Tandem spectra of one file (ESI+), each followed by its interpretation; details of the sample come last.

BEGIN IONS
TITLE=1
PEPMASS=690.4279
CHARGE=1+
79.054 15
81.070 91 C6H9+
83.049 16
83.086 18
85.065 16
87.044 160 C4H7O2+
89.060 905 C4H9O2+
95.049 14
97.065 13
99.044 999 C5H7O2+
99.081 167 C6H11O+
103.076 15
107.071 17
107.086 17
113.096 26
117.055 36
117.091 12
125.096 14
131.070 39
133.086 547
143.071 32
143.107 70 C8H15O2+
175.097 20
177.112 132 C8H17O4+
187.133 37
195.122 16
215.128 28
231.122 24
231.160 13
239.150 14
259.155 12
303.181 16
347.206 21
391.232 27
435.262 15
673.403 25
END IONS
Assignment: Ion C31H64NO15+, likely [M+NH4]+ of C31H60O15; structure open. Likely class: Organooxygen compounds. (p = 0.99). RT 6.7 min.
Chance of each structure for C31H60O15 [M+NH4]+: C#CCOCCOCCOCCOCCOCCOCCOCCOCCOCCOCCOCCOCCOCCOCCO, p=0.19; C=CC(=O)OCCOCCOCCOCCOCCOCCOCCOCCOCCOCCOCCOCCOCCOCC, p=0.06; none of these, p=0.75

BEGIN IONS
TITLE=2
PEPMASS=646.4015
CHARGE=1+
79.055 22
81.070 86 C6H9+
83.086 16
85.065 18
87.044 131 C4H7O2+
89.060 749 C4H9O2+
95.049 17
97.065 13
99.044 999 C5H7O2+
99.081 178 C6H11O+
103.076 14
105.070 14
107.086 16
109.065 16
113.096 20
117.055 28
131.070 41 C6H11O3+
133.086 557
143.071 42 C7H11O3+
143.107 74 C8H15O2+
151.096 21
161.081 13
175.097 15
177.112 93 C8H17O4+
187.133 33
215.127 41 C11H19O4+
221.139 21
231.122 19
231.160 20
239.149 20
283.175 23
303.180 15
347.206 30
391.232 39
435.259 15
629.373 35
END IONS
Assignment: Ion C29H60NO14+, likely [M+NH4]+ of C29H56O14; structure open. Likely class: Carboxylic acids and derivatives. (p = 0.98). RT 6.6 min.
Chance of each structure for C29H56O14 [M+NH4]+: C#CCOCCOCCOCCOCCOCCOCCOCCOCCOCCOCCOCCOCCOCCO, p=0.21; none of these, p=0.79

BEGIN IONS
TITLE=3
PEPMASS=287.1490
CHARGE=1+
93.070 20
95.049 17
107.049 13
107.085 10
113.060 17
121.065 65 C8H9O+
123.044 11
131.085 16
135.080 287 C9H11O+
149.060 43 C9H9O2+
149.096 236 C10H13O+
159.080 51 C11H11O+
163.075 229
167.106 23
177.091 202 C11H13O2+
181.086 218 C10H13O3+
183.065 28
187.075 17
191.106 10
195.101 999 C11H15O3+ (loss of C3H8O3)
197.080 53 C10H13O4+ (loss of C4H10O2)
205.086 71 C12H13O3+ (loss of C2H10O3)
209.117 475 C12H17O3+ (loss of C2H6O3)
219.101 17
223.096 302 C12H15O4+ (loss of C2H8O2)
237.112 533 C13H17O4+ (loss of CH6O2)
255.122 32
269.138 36
END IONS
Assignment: Ion C14H23O6+, likely [M+H]+ of C14H22O6; structure open. (p = 0.96). RT 6.8 min.

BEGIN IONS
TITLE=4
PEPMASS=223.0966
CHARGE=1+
79.054 17 C6H7+
83.049 31 C5H7O+
91.054 19 C7H7+
93.070 44 C7H9+
95.049 35 C6H7O+
95.086 26 C7H11+
105.070 22 C8H9+
107.049 26 C7H7O+
107.086 43 C8H11+
109.065 18 C7H9O+
113.060 33
119.086 24 C9H11+
121.065 52 C8H9O+
121.101 33 C9H13+
131.086 65
133.101 17
135.080 99 C9H11O+ (loss of C3H4O3)
139.075 16 C8H11O2+ (loss of C4H4O2)
145.101 50 C11H13+ (loss of CH2O4)
149.060 27
149.096 186 C10H13O+ (loss of C2H2O3)
159.081 25 C11H11O+ (loss of CH2O2 + H2O)
159.117 72
163.075 115 C10H11O2+ (loss of C2H4O2)
163.112 54
165.091 126
167.070 24
167.107 60 C10H15O2+ (loss of C2O2)
177.091 130 C11H13O2+ (loss of CH2O2)
177.127 99
181.086 270
191.107 20
195.102 999 C11H15O3+ (loss of CO)
205.086 64
205.122 53
223.097 769 C12H15O4+ (precursor)
END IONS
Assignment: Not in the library, but it fragments like a known compound (CC1=C2C3OC(=O)C(C)(O)C3CCC2(C)CCC1=O) offset by -42.0470 = -C3H6. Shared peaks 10, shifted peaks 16. So [M+H]+ of C12H14O4. The link is tentative. Possibly an in-source product of scan 3. RT 6.8 min.

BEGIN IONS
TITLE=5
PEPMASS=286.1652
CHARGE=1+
81.034 31
91.054 39
93.070 18
105.070 14
107.086 23
117.070 999 C9H9+
119.086 85 C9H11+
121.065 18
121.101 15
123.044 23
131.086 361
133.101 120
135.080 91 C9H11O+
145.065 30
149.096 91 C10H13O+
159.081 143 C11H11O+
161.060 18
161.096 84 C11H13O+
163.075 129
177.091 230 C11H13O2+
187.076 91 C12H11O2+ (loss of C2H13NO3)
191.107 818 C12H15O2+ (loss of C2H9NO3)
193.122 127 C12H17O2+ (loss of C2H7NO3)
195.102 43 C11H15O3+ (loss of C3H9NO2)
205.086 620 C12H13O3+ (loss of C2H11NO2)
209.117 213 C12H17O3+ (loss of C2H7NO2)
219.102 96 C13H15O3+ (loss of CH9NO2)
223.097 20
237.112 310 C13H17O4+ (loss of CH7NO)
255.123 14
269.139 97 C14H21O5+ (loss of NH3)
END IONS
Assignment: The ion is C14H24NO5+. (p = 1.00). RT 7.1 min.

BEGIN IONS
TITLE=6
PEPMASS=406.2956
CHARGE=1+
79.055 24 C6H7+
81.070 40 C6H9+
84.081 22 C5H10N+
93.070 37 C7H9+
95.049 19 C6H7O+
95.086 38 C7H11+
99.044 16 C5H7O2+
105.070 19 C8H9+
107.086 37 C8H11+
112.076 17 C6H10NO+
119.086 17 C9H11+
121.101 17 C9H13+
131.086 17
133.101 23
135.117 33 C10H15+
145.101 22 C11H13+
147.117 17 C11H15+
158.081 67 C7H12NO3+
180.139 59 C11H18NO+
184.097 30 C9H14NO3+
198.113 21 C10H16NO3+
256.155 129 C13H22NO4+
312.270 28 C22H34N+ (loss of C2H6O4)
325.180 16
330.280 27 C22H36NO+ (loss of C2H4O3)
343.154 23
343.192 16
353.139 16
353.177 21
371.149 35
371.186 45
388.178 18
388.285 187 C24H38NO3+ (loss of H2O)
389.160 64
389.199 28
406.296 999 C24H40NO4+ (precursor)
END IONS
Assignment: The ion is C24H40NO4+. (p = 1.00). RT 6.7 min.

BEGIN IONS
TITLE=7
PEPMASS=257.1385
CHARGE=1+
79.054 33
83.049 190 C5H7O+
91.054 329 C7H7+
93.070 66 C7H9+
95.049 14
97.065 67 C6H9O+
105.070 187 C8H9+
109.028 19
117.070 14
119.086 809 C9H11+
121.101 78 C9H13+
123.044 23
125.060 77 C7H9O2+
127.039 17
133.101 891
135.117 17
137.060 23
137.096 78 C9H13O+
141.055 21
143.086 83 C11H11+
147.080 99 C10H11O+
151.075 19
151.112 61 C10H15O+
161.096 442 C11H13O+ (loss of C2H8O4)
163.112 16
165.091 347 C10H13O2+ (loss of C3H8O3)
179.107 762 C11H15O2+ (loss of C2H6O3)
189.091 43 C12H13O2+ (loss of CH8O3)
193.122 999 C12H17O2+ (loss of CH2O2 + H2O)
197.117 39
203.107 21
207.102 281 C12H15O3+ (loss of CH6O2)
211.133 33
221.117 42 C13H17O3+ (loss of 2 H2O)
225.112 21
239.128 173 C13H19O4+ (loss of H2O)
END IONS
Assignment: Ion C13H21O5+, likely [M+H]+ of C13H20O5; structure open. (p = 0.97). RT 6.5 min.

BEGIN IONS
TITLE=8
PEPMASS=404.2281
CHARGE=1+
81.034 77 C5H5O+
91.054 69 C7H7+
93.070 139 C7H9+
95.049 61 C6H7O+
97.029 124 C5H5O2+
105.070 95 C8H9+
107.086 65 C8H11+
109.029 133 C6H5O2+
109.065 100 C7H9O+
119.086 63 C9H11+
127.039 157 C6H7O3+
131.086 120
133.101 467
135.080 75 C9H11O+
145.101 100 C11H13+
147.117 275 C11H15+
149.096 131 C10H13O+
151.076 132 C9H11O2+
151.112 999 C10H15O+
155.070 87 C8H11O3+
159.081 74 C11H11O+
165.091 70 C10H13O2+
165.128 75 C11H17O+
175.112 168 C12H15O+
177.091 159 C11H13O2+
191.107 74 C12H15O2+
193.122 447 C12H17O2+
209.117 60 C12H17O3+
211.133 223 C12H19O3+
241.123 107 C16H17O2+
259.133 106 C16H19O3+
283.155 97 C15H23O5+
301.144 213 C18H21O4+
319.154 669 C18H23O5+ (loss of CH11NO3)
337.165 359 C18H25O6+ (loss of CH9NO2)
355.176 217 C18H27O7+ (loss of CH7NO)
END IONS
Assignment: Ion C19H34NO8+, likely [M+NH4]+ of C19H30O8; structure open. Likely class: Fatty Acyls. (p = 1.00). RT 6.2 min.
Chance of each structure for C19H30O8 [M+NH4]+: CCC=CCC1C(=O)CCC1CC(=O)OCC1OC(OC)C(O)C(O)C1O (in silico), p=0.16; none of these, p=0.84

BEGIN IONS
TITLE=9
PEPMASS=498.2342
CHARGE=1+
81.070 337 C6H9+
93.070 284 C7H9+
95.049 265 C6H7O+
99.044 999 C5H7O2+
107.086 282 C8H11+
109.065 374 C7H9O+
117.055 350 C5H9O3+
119.086 328 C9H11+
121.065 246 C8H9O+
121.101 285 C9H13+
131.086 385
133.101 275
135.081 278 C9H11O+
137.060 307 C8H9O2+
145.101 333 C11H13+
147.081 243 C10H11O+
147.117 488 C11H15+
149.096 276 C10H13O+
155.070 283 C8H11O3+
165.091 243 C10H13O2+
173.096 341 C12H13O+
177.091 256 C11H13O2+
191.106 285 C12H15O2+
203.107 282 C13H15O2+
205.122 301 C13H17O2+
311.128 252
343.154 273
353.139 244 C21H21O5+
357.170 242 C21H25O5+
371.147 324
385.164 301
403.175 284 C22H27O7+ (loss of C2H9NO3)
431.169 385
449.183 265
463.192 389
481.205 276
END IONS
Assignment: Ion C24H36NO10+, likely [M+NH4]+ of C24H32O10; structure open. (p = 0.95). RT 7.4 min.

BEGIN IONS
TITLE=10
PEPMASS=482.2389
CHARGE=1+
107.086 90 C8H11+
109.065 82 C7H9O+
119.086 101 C9H11+
123.081 82 C8H11O+
135.081 101 C9H11O+
149.096 92 C10H13O+
161.096 84 C11H13O+
163.076 85 C10H11O2+
186.113 999 C9H16NO3+
215.107 88 C14H15O2+
281.153 85
299.128 82
309.149 88
323.165 84 C21H23O3+
327.123 106
327.160 92
355.157 83
359.149 93
369.133 82 C21H21O6+
369.171 152 C22H25O5+
383.186 84 C23H27O5+ (loss of CH9NO4)
387.139 116
387.187 116
397.168 85
401.200 150
411.176 90
415.137 105
415.185 128 C19H29NO9+•
419.164 94
429.190 167 C24H29O7+ (loss of 2 H2O + NH3)
433.139 110
447.158 111
447.210 222
464.302 207
465.161 92
465.215 98
END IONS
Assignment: The ion is C24H36NO9+. (p = 0.97). RT 6.7 min.

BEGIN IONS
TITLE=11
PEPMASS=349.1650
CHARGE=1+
93.070 350 C7H9+
105.070 325 C8H9+
107.086 473 C8H11+
109.029 675 C6H5O2+
109.065 406 C7H9O+
119.086 447 C9H11+
121.065 383 C8H9O+
121.101 419 C9H13+
131.086 999
135.081 358 C9H11O+
141.055 547 C7H9O3+
145.101 959 C11H13+
147.081 379 C10H11O+
149.096 912 C10H13O+
151.076 335 C9H11O2+
157.101 419 C12H13+
163.112 533 C11H15O+
173.096 402 C12H13O+
187.112 388 C13H15O+
191.107 363 C12H15O2+
211.112 370 C15H15O+
215.107 782 C14H15O2+
223.132 370 C13H19O3+
225.128 387 C16H17O+
229.122 495 C15H17O2+
243.139 568 C16H19O2+
257.117 505 C16H17O3+ (loss of C3H8O3)
271.133 572 C17H19O3+ (loss of C2H6O3)
285.149 392 C18H21O3+ (loss of CH2O2 + H2O)
289.144 408 C17H21O4+ (loss of C2H4O2)
303.160 353 C18H23O4+ (loss of CH2O2)
313.180 437
317.140 394 C18H21O5+ (loss of CH4O)
331.154 623 C19H23O5+ (loss of H2O)
331.191 595
349.165 907 C19H25O6+ (precursor)
END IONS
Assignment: The ion is C19H25O6+. (p = 1.00). RT 7.4 min.

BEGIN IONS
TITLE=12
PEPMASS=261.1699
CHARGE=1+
81.070 23
83.049 174 C5H7O+
83.086 394 C6H11+
97.065 101 C6H9O+
101.060 179 C5H9O2+
101.096 50 C6H13O+
109.065 22
111.044 999 C6H7O2+
115.075 585 C6H11O2+
117.054 21
127.075 35
129.055 482 C6H9O3+
129.091 35
131.086 21
133.101 31
141.091 62 C8H13O2+
143.070 649 C7H11O3+
145.101 22
147.065 179 C6H11O4+
151.112 56 C10H15O+
159.081 25
159.117 25
161.081 558 C7H13O4+
173.096 26
179.107 81 C11H15O2+ (loss of C2H10O3)
187.112 25
193.122 30
201.090 34
201.127 39
211.133 153 C12H19O3+ (loss of CH6O2)
215.106 23
215.143 23
219.138 25
229.143 82 C12H21O4+ (loss of CH4O)
243.099 26
243.137 36
END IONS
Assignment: Ion C13H25O5+, likely [M+H]+ of C13H24O5; structure open. (p = 0.99). RT 7.1 min.
Chance of each structure for C13H24O5 [M+H]+: 6-O-(6-hydroxyhexyl) 1-O-methyl hexanedioate, COC(=O)CCCCC(=O)OCCCCCCO, p=0.10; none of these, p=0.90

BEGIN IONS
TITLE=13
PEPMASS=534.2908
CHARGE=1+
79.055 150 C6H7+
81.070 133 C6H9+
91.054 235 C7H7+
93.070 144 C7H9+
95.049 149 C6H7O+
104.107 214
105.070 158 C8H9+
107.086 96 C8H11+
117.070 108 C9H9+
119.086 183 C9H11+
121.101 118 C9H13+
129.070 146 C10H9+
131.086 180
133.101 180
135.081 103 C9H11O+
143.086 136 C11H11+
145.101 101 C11H13+
147.081 177 C10H11O+
147.117 226 C11H15+
149.096 149 C10H13O+
157.101 321 C12H13+
159.117 82 C12H15+
161.096 147 C11H13O+
163.112 120 C11H15O+
175.112 339 C12H15O+
185.097 142 C13H13O+
185.132 166 C14H17+
193.122 97 C12H17O2+
199.148 90 C15H19+
209.133 176 C16H17+
227.144 330 C16H19O+
245.154 156 C16H21O2+
267.159 999 C15H23O4+
319.191 538
337.202 623 C19H29O5+
470.276 179 C24H40NO8+ (loss of CH2O2 + H2O)
END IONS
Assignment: The ion is C25H44NO11+. (p = 0.99). RT 6.1 min.

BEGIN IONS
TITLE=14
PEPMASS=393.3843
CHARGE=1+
79.055 46 C6H7+
81.070 412 C6H9+
84.081 52 C5H10N+
86.097 23 C5H12N+
93.070 89 C7H9+
95.049 19 C6H7O+
95.086 182 C7H11+
107.086 89 C8H11+
109.101 63 C8H13+
119.086 19 C9H11+
121.101 68 C9H13+
123.117 34 C9H15+
135.117 33 C10H15+
137.133 140 C10H17+
138.128 34 C9H16N+
140.144 194 C9H18N+
149.133 96 C11H17+
157.170 138 C9H21N2+
213.092 20
215.108 18
227.108 18
241.123 21
255.138 20
269.118 18
269.154 23
290.285 35 C20H36N+
297.149 18
315.123 21
315.160 24
322.311 100 C21H40NO+ (loss of C4H9N)
329.175 17
357.170 19
375.183 27
376.183 20
376.358 51 C25H46NO+ (loss of NH3)
393.385 999 C25H49N2O+ (precursor)
END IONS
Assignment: Ion C25H49N2O+, likely [M+H]+ of C25H48N2O; structure open. Likely class: Prenol lipids. (p = 0.84). RT 6.6 min.

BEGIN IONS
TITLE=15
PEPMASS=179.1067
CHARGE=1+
79.054 34 C6H7+
81.070 13 C6H9+ (loss of C5H6O2)
83.049 13 C5H7O+ (loss of C6H8O)
91.054 532 C7H7+ (loss of C4H8O2)
93.070 45 C7H9+ (loss of C4H6O2)
95.049 30 C6H7O+ (loss of C5H8O)
95.086 12
105.070 301 C8H9+ (loss of C3H6O2)
107.086 20 C8H11+ (loss of C3H4O2)
109.065 15 C7H9O+ (loss of C4H6O)
117.070 36 C9H9+ (loss of C2H6O2)
119.086 999 C9H11+ (loss of C2H4O2)
121.102 11
123.080 13
131.086 14
133.066 13 C9H9O+ (loss of C2H6O)
133.101 399
135.081 11 C9H11O+ (loss of C2H4O)
137.060 28 C8H9O2+ (loss of C3H6)
137.096 177 C9H13O+ (loss of C2H2O)
143.086 20 C11H11+ (loss of 2 H2O)
147.081 35
151.075 13
151.112 19
161.096 94 C11H13O+ (loss of H2O)
179.107 207 C11H15O2+ (precursor)
END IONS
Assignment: Level 3: related to the [M+H-H2O]+ ion of 3-hydroxy-4,6-nonadienoic acid, CCC=CC=CC(O)CC(=O)O, with +C2H2 (+26.0157 Da). (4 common, 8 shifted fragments) Ion formula C11H15O2+. Probably C2H2 more (two carbons and a double bond); the site is not known. The formula is firmer than the structure. RT 6.5 min.

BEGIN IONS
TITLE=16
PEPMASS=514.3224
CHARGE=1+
81.070 99 C6H9+
87.044 109 C4H7O2+
89.060 624 C4H9O2+
95.049 39
99.044 999 C5H7O2+
99.081 237 C6H11O+
109.065 47 C7H9O+
114.091 56
117.055 40 C5H9O3+
133.086 525
143.070 40
143.107 74 C8H15O2+
145.134 48
147.081 43 C10H11O+
153.055 43 C8H9O3+
163.076 39
167.072 42
177.113 75 C8H17O4+
215.128 61 C11H19O4+
231.158 40 C12H23O4+
303.182 97
313.145 42
341.139 47
347.207 61
355.155 41
359.151 46
369.133 46
387.143 42
401.159 63
416.213 70 C16H34NO11+ (loss of C7H14)
419.175 51
429.152 39
447.168 72
461.175 52
479.194 81
497.298 108
END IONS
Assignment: Ion C23H48NO11+, likely [M+NH4]+ of C23H44O11; structure open. (p = 0.92). RT 6.3 min.

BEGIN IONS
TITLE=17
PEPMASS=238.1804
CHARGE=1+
79.055 12
81.070 28
88.076 231 C4H10NO+
91.054 41 C7H7+
93.070 201 C7H9+
95.049 17
105.070 63 C8H9+
107.086 23
109.065 52 C7H9O+
109.101 18
119.086 12
131.086 10
132.089 10
133.101 568
147.117 151 C11H15+ (loss of C3H9NO2)
151.112 999 C10H15O+ (loss of C4H9NO)
152.107 17
160.085 14
164.080 17
164.107 29
165.127 12
175.112 46 C12H15O+ (loss of C2H9NO)
178.122 18
192.112 13
193.122 103 C12H17O2+ (loss of C2H7N)
206.117 22
210.186 35
220.170 404 C14H22NO+ (loss of H2O)
221.117 11
238.180 539 C14H24NO2+ (precursor)
END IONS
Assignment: Ion C14H24NO2+, likely [M+H]+ of C14H23NO2; structure open. (p = 0.86). RT 7.0 min.

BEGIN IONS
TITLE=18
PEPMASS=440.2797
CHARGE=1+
93.070 38 C7H9+
97.029 42 C5H5O2+
105.070 28 C8H9+
107.086 27 C8H11+
109.029 58 C6H5O2+
109.065 22 C7H9O+
127.039 63 C6H7O3+
131.086 37
133.101 173
147.117 92 C11H15+
149.096 23 C10H13O+
151.076 32 C9H11O2+
151.112 308 C10H15O+
155.071 25 C8H11O3+
165.128 21 C11H17O+
175.112 49 C12H15O+
193.122 149 C12H17O2+
211.133 120 C12H19O3+
229.099 38
283.155 43
288.196 43 C18H26NO2+
301.144 21 C18H21O4+
319.156 63
327.160 26 C20H23O4+
337.166 58
345.133 23
355.130 31
355.176 39
359.186 27
373.131 41
387.180 26
391.144 30
405.152 24
405.192 45
422.270 63 C27H36NO3+ (loss of H2O)
440.280 999 C27H38NO4+ (precursor)
END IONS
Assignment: Best ion formula, uncertain: C27H38NO4+. (p = 0.81). RT 7.1 min.

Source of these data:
Source given for the study: Ocean Environmental Samples
Acquired on: Q Exactive
Sample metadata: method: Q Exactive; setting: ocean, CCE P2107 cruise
Project: 220420 CCEP2107JA EnvMetabOrbi
Repository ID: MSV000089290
